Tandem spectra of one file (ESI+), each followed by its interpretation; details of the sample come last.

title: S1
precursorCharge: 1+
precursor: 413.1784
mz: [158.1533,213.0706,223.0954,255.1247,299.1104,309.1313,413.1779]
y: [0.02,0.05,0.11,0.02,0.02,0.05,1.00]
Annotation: Likely formula C18H30O9 ([M+Na]+, ion C18H30NaO9+). (p = 0.97). Eluted at 3.3 min.
Candidates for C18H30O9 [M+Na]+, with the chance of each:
  CCOC(=O)CC(C)OC(=O)CC(C)OC(=O)CC(C)OC(=O)CC(C)O (in silico), p=0.16
  none of these, p=0.84
Peak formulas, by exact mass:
  213.0706: C17H9+
  413.1779: C18H30NaO9+ (precursor)

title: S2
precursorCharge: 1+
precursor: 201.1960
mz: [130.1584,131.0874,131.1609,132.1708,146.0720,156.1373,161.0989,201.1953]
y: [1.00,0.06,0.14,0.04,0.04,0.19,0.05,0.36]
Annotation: Likely formula C11H24N2O ([M+H]+, ion C11H25N2O+). (p = 0.91). Eluted at 3.5 min.
Peak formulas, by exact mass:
  130.1584: C8H20N+ (loss of C3H5NO)
  156.1373: C9H18NO+ (loss of C2H7N)
  201.1953: C11H25N2O+ (precursor)

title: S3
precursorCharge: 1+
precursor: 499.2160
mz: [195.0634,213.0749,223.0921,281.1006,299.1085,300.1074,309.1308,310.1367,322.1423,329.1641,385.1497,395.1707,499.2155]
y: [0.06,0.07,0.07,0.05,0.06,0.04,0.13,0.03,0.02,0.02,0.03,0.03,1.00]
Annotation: Likely formula C22H36O11 ([M+Na]+, ion C22H36NaO11+). Class: Carboxylic acids and derivatives. (p = 0.97). Eluted at 3.5 min.
Candidates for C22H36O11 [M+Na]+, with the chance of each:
  CCOC(=O)CC(C)OC(=O)CC(C)OC(=O)CC(C)OC(=O)CC(C)OC(=O)CC(C)O (in silico), p=0.20
  none of these, p=0.80
Peak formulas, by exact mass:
  195.0634: C8H12NaO4+
  213.0749: C10H13O5+
  299.1085: C12H20NaO7+
  309.1308: C14H22NaO6+
  385.1497: C18H25O9+
  395.1707: C20H27O8+
  499.2155: C22H36NaO11+ (precursor)

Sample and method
Species: Cyanobacteria
Acquired on: maXis
Dataset: Cyanobacteria Plate 32 33 34
Keywords: cyanobacterial extracts
